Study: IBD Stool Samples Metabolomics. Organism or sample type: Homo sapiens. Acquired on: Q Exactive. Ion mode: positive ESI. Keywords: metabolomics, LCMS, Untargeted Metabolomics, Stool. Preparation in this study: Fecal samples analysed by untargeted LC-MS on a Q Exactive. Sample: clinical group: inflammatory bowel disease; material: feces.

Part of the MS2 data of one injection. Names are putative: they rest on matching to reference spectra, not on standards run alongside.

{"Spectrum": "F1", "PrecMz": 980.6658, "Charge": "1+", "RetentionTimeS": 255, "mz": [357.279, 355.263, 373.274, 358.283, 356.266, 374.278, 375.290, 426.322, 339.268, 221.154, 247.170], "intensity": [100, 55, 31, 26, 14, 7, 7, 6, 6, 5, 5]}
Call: Unassigned.

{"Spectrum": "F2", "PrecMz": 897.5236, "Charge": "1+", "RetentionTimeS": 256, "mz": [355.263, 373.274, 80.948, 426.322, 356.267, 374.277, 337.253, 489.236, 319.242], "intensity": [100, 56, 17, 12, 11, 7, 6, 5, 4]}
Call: No confident match or formula.

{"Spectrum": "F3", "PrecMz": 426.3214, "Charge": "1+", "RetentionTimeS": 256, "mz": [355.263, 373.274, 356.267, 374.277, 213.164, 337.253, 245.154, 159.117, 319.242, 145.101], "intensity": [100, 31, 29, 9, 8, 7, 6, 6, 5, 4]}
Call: [M+NH4]+, C24H40O5, CC(CCC(=O)O)C1CCC2C3C(O)CC4CC(O)CCC4(C)C3CC(O)C12C, cholic acid [level 2].
Peak assignments: 373.274: C24H37O3+; 355.263: C24H35O2+; 337.253: C24H33O+; 213.164: C16H21+; 159.117: C12H15+; 145.101: C11H13+

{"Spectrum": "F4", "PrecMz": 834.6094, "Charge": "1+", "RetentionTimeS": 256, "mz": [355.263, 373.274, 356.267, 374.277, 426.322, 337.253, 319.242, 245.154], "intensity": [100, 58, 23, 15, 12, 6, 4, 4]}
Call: The ion is C48H84NO10+.
Peak assignments: 426.322: C24H44NO5+; 373.274: C24H37O3+; 355.263: C24H35O2+; 337.253: C24H33O+; 319.242: C24H31+; 245.154: C16H21O2+

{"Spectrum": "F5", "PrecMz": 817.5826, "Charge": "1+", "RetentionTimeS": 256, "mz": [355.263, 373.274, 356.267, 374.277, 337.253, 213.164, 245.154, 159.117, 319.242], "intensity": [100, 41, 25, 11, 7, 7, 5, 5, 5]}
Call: The ion is C48H81O10+.
Ranked candidates for C24H40O5 [2M+H]+: 0.30 cholic acid, CC(CCC(=O)O)C1CCC2C3C(O)CC4CC(O)CCC4(C)C3CC(O)C12C; 0.70 not listed
Peak assignments: 373.274: C24H37O3+; 355.263: C24H35O2+; 337.253: C24H33O+; 319.242: C24H31+; 245.154: C16H21O2+; 213.164: C16H21+; 159.117: C12H15+

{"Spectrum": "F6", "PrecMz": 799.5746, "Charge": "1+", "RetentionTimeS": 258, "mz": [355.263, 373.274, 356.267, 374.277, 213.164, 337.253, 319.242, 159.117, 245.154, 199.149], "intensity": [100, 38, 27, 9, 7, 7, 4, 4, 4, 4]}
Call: No confident match or formula.

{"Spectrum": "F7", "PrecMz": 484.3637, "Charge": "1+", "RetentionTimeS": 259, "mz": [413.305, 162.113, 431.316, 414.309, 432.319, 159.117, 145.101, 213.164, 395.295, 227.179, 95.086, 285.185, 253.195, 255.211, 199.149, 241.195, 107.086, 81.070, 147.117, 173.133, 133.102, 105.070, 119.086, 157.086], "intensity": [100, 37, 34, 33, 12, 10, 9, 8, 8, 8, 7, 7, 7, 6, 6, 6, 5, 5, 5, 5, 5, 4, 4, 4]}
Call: The ion is C27H50NO6+. Likely class: Steroids and steroid derivatives.
Peak assignments: 431.316: C27H43O4+; 413.305: C27H41O3+; 395.295: C27H39O2+; 255.211: C19H27+; 253.195: C19H25+; 241.195: C18H25+; 227.179: C17H23+; 213.164: C16H21+; 199.149: C15H19+; 173.133: C13H17+; 162.113: C7H16NO3+; 159.117: C12H15+; 157.086: C8H13O3+; 147.117: C11H15+; 145.101: C11H13+; 133.102: C10H13+; 119.086: C9H11+; 107.086: C8H11+; 105.070: C8H9+; 95.086: C7H11+; 81.070: C6H9+

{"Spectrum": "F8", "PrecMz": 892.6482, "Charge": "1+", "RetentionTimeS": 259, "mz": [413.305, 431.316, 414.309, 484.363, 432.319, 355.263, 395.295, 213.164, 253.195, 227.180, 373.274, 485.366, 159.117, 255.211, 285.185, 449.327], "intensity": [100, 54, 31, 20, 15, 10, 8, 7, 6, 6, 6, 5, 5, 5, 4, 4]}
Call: Not annotated.

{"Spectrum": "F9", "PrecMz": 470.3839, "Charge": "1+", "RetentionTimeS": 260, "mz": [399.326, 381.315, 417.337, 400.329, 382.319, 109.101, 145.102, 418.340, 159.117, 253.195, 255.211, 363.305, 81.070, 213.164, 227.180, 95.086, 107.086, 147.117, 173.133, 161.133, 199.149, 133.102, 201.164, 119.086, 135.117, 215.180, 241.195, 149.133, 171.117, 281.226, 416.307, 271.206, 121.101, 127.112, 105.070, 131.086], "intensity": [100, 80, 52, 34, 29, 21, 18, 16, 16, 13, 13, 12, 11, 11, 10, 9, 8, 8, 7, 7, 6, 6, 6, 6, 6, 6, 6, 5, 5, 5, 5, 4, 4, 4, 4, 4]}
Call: Likely formula C27H48O5 ([M+NH4]+, ion C27H52NO5+).
Ranked candidates for C27H48O5 [M+NH4]+: 0.14 5beta-Bufol, CC(CCCC(C)(O)CO)C1CCC2C3C(O)CC4CC(O)CCC4(C)C3CC(O)C12C; 0.08 5b-Cholestane-3a,7a,12a,24,25-pentol, CC(CCC(O)C(C)(C)O)C1CCC2C3C(O)CC4CC(O)CCC4(C)C3CC(O)C12C; 0.05 5b-Cholestane-3a,7a,12a,23R,25-pentol, CC(CC(O)CC(C)(C)O)C1CCC2C3C(O)CC4CC(O)CCC4(C)C3CC(O)C12C; 0.04 5beta-cholestane-3alpha,7alpha,12alpha,24,26-pentol, CC(CO)C(O)CCC(C)C1CCC2C3C(O)CC4CC(O)CCC4(C)C3CC(O)C12C; 0.69 not listed
Peak assignments: 417.337: C27H45O3+; 399.326: C27H43O2+; 381.315: C27H41O+; 255.211: C19H27+; 253.195: C19H25+; 241.195: C18H25+; 227.180: C17H23+; 215.180: C16H23+; 213.164: C16H21+; 201.164: C15H21+; 199.149: C15H19+; 173.133: C13H17+; 171.117: C13H15+; 161.133: C12H17+; 159.117: C12H15+; 149.133: C11H17+; 147.117: C11H15+; 145.102: C11H13+; 135.117: C10H15+; 133.102: C10H13+; 131.086: C10H11+; 127.112: C8H15O+; 121.101: C9H13+; 119.086: C9H11+; 109.101: C8H13+; 107.086: C8H11+; 105.070: C8H9+; 95.086: C7H11+; 81.070: C6H9+

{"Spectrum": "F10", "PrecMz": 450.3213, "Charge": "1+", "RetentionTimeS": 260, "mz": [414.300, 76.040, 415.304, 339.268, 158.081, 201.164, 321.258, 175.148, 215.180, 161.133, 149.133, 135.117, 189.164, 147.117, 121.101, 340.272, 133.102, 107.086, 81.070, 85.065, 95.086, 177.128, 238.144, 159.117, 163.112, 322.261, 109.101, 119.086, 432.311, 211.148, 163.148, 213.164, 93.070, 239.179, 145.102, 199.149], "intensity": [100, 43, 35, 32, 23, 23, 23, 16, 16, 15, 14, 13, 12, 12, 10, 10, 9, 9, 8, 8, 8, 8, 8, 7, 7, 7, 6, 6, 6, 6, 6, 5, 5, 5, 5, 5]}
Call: C26H43NO5, seen as [M+H]+. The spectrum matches Glycoursodeoxycholic acid, CC(CCC(=O)NCC(=O)O)C1CCC2C3C(O)CC4CC(O)CCC4(C)C3CCC12C (MSI level 2). Regioisomers cannot be ruled out by MS2.
Peak assignments: 432.311: C26H42NO4+; 414.300: C26H40NO3+; 339.268: C24H35O+; 321.258: C24H33+; 239.179: C18H23+; 238.144: C13H20NO3+; 215.180: C16H23+; 213.164: C16H21+; 211.148: C16H19+; 201.164: C15H21+; 199.149: C15H19+; 189.164: C14H21+; 177.128: C12H17O+; 175.148: C13H19+; 163.148: C12H19+; 163.112: C11H15O+; 161.133: C12H17+; 159.117: C12H15+; 158.081: C7H12NO3+ from *C(C)CCC(=O)NCC(=O)O; 149.133: C11H17+; 147.117: C11H15+; 145.102: C11H13+; 135.117: C10H15+; 133.102: C10H13+; 121.101: C9H13+; 119.086: C9H11+; 109.101: C8H13+; 107.086: C8H11+; 95.086: C7H11+; 93.070: C7H9+; 85.065: C5H9O+; 81.070: C6H9+; 76.040: C2H6NO2+

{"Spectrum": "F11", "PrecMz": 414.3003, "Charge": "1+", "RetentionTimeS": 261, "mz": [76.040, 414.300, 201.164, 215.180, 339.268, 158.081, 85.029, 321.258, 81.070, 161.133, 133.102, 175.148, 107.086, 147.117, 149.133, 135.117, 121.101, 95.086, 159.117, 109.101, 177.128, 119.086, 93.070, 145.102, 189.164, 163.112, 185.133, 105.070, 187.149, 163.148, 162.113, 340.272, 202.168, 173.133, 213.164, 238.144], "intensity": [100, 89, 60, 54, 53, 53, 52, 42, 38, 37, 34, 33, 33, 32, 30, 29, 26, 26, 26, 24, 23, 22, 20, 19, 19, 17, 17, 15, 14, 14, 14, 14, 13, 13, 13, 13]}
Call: The ion is C26H40NO3+. May be an in-source fragment.
Peak assignments: 414.300: C26H40NO3+ (precursor); 339.268: C24H35O+; 321.258: C24H33+; 238.144: C13H20NO3+; 215.180: C16H23+; 213.164: C16H21+; 201.164: C15H21+; 189.164: C14H21+; 187.149: C14H19+; 185.133: C14H17+; 177.128: C12H17O+; 175.148: C13H19+; 173.133: C13H17+; 163.148: C12H19+; 163.112: C11H15O+; 162.113: C7H16NO3+; 161.133: C12H17+; 159.117: C12H15+; 158.081: C7H12NO3+; 149.133: C11H17+; 147.117: C11H15+; 145.102: C11H13+; 135.117: C10H15+; 133.102: C10H13+; 121.101: C9H13+; 119.086: C9H11+; 109.101: C8H13+; 107.086: C8H11+; 105.070: C8H9+; 95.086: C7H11+; 93.070: C7H9+; 85.029: C4H5O2+; 81.070: C6H9+; 76.040: C2H6NO2+

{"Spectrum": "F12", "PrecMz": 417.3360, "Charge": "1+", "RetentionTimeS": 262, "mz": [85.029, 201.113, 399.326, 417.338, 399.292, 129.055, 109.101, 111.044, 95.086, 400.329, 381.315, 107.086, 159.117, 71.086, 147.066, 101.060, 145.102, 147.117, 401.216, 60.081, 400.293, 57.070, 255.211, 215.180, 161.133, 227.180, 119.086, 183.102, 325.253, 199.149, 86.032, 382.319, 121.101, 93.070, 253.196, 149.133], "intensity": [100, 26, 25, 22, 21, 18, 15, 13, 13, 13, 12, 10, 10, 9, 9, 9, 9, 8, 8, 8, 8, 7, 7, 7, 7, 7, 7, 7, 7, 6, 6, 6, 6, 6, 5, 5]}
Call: The ion is C27H45O3+.
Peak assignments: 417.338: C27H45O3+ (precursor); 399.326: C27H43O2+; 381.315: C27H41O+; 255.211: C19H27+; 227.180: C17H23+; 215.180: C16H23+; 199.149: C15H19+; 183.102: C10H15O3+; 161.133: C12H17+; 159.117: C12H15+; 149.133: C11H17+; 147.117: C11H15+; 145.102: C11H13+; 129.055: C6H9O3+; 121.101: C9H13+; 119.086: C9H11+; 111.044: C6H7O2+; 109.101: C8H13+; 107.086: C8H11+; 101.060: C5H9O2+; 95.086: C7H11+; 93.070: C7H9+; 85.029: C4H5O2+; 71.086: C5H11+; 57.070: C4H9+
